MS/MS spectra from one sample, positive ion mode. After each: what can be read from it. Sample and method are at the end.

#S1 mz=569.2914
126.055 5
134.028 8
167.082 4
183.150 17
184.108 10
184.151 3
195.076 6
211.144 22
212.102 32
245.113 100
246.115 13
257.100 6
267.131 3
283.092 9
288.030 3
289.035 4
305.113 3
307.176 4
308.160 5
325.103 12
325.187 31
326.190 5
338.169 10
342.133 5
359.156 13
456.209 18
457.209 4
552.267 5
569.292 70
C25H41N6O9+; most likely C25H40N6O9 as [M+H]+. No structure assigned. Likely class: Peptidomimetics. (p = 0.95). RT 3.7 min.
Annotated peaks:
  126.055: C6H8NO2+
  167.082: C8H11N2O2+
  183.150: C10H19N2O+
  184.108: C8H14N3O2+
  195.076: C9H11N2O3+
  211.144: C11H19N2O2+
  212.102: C9H14N3O3+
  325.103: C14H17N2O7+
  552.267: C25H38N5O9+ loss of NH3
  569.292: precursor

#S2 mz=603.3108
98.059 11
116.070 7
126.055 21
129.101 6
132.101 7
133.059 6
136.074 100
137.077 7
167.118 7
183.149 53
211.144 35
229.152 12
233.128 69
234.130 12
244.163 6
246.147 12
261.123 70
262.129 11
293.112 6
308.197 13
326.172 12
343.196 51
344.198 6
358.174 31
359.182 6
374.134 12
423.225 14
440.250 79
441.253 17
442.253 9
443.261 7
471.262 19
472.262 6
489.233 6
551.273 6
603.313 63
C29H43N6O8+; most likely C29H42N6O8 as [M+H]+. No structure assigned. Likely class: Polypeptides. (p = 0.98). RT 4.1 min.
Annotated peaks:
  98.059: C5H8NO+
  116.070: C5H10NO2+
  126.055: C6H8NO2+
  129.101: C6H13N2O+
  132.101: C6H14NO2+
  133.059: C4H9N2O3+
  136.074: C8H10NO+
  167.118: C9H15N2O+
  183.149: C10H19N2O+
  211.144: C11H19N2O2+
  229.152: C11H21N2O3+
  233.128: C13H17N2O2+
  244.163: C11H22N3O3+
  246.147: C15H20NO2+
  374.134: C18H20N3O6+
  489.233: C24H33N4O7+
  603.313: precursor

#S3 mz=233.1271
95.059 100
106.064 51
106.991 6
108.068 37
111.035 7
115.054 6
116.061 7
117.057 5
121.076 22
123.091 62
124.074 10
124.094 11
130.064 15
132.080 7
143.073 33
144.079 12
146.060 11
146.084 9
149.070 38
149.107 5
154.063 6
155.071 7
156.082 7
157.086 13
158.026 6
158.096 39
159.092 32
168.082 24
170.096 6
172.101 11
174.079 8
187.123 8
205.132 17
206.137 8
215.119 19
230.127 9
C13H17N2O2+; most likely C13H16N2O2 as [M+H]+. No structure assigned. (p = 0.75). RT 3.0 min.
Annotated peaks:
  95.059: C5H7N2+
  106.064: C7H8N+
  115.054: C9H7+
  121.076: C7H9N2+
  123.091: C7H11N2+
  124.074: C7H10NO+
  130.064: C9H8N+
  132.080: C9H10N+
  146.060: C9H8NO+ loss of C4H9NO
  149.070: C8H9N2O+ loss of C5H8O
  149.107: C9H13N2+ loss of C4H4O2
  154.063: C11H8N+ loss of C2H9NO2
  158.096: C11H12N+ loss of C2H5NO2
  159.092: C10H11N2+ loss of C3H6O2
  170.096: C12H12N+ loss of CH5NO2
  187.123: C12H15N2+ loss of CH2O2
  205.132: C12H17N2O+ loss of CO
  215.119: C13H15N2O+ loss of H2O
Structure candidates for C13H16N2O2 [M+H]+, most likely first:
  1-(3-amino-2-methylphenyl)azepane-2,7-dione, Cc1c(N)cccc1N1C(=O)CCCCC1=O: 0.07
  1-(5-amino-2-methylphenyl)azepane-2,7-dione, Cc1ccc(N)cc1N1C(=O)CCCCC1=O: 0.04
  not listed: 0.89

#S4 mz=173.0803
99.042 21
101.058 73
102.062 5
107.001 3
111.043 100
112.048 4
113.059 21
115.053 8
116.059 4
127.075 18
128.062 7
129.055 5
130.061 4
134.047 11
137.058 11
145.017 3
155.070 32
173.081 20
The ion is C8H13O4+. (p = 0.99). RT 3.7 min.
Annotated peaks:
  99.042: C5H7O2+ loss of C3H6O2
  101.058: C5H9O2+ loss of C3H4O2
  111.043: C6H7O2+ loss of C2H6O2
  113.059: C6H9O2+ loss of C2H4O2
  127.075: C7H11O2+ loss of CH2O2
  129.055: C6H9O3+ loss of C2H4O
  137.058: C8H9O2+ loss of 2 H2O
  155.070: C8H11O3+ loss of H2O
  173.081: precursor

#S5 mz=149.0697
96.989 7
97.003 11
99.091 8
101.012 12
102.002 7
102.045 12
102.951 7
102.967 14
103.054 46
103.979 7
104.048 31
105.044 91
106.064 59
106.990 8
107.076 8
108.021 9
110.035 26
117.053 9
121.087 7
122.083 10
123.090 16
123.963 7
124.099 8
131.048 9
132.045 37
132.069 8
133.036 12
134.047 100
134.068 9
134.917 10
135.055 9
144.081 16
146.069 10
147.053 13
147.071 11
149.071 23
C8H9N2O+; most likely C8H8N2O as [M+H]+. No structure assigned. (p = 0.85). RT 2.5 min.
Annotated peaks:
  104.048: C7H6N+ loss of CH3NO
  105.044: C6H5N2+ loss of C2H4O
  106.064: C7H8N+ loss of HNCO
  132.045: C8H6NO+ loss of NH3
  135.055: C7H7N2O+ loss of CH2
  149.071: precursor

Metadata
Organism: Photorhabdus or Xenorhabdus
Instrument: impact
Preparation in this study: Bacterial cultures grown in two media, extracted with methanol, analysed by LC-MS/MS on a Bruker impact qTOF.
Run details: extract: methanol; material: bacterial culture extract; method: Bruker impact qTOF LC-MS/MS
Dataset: PhotoXeno Thai screen
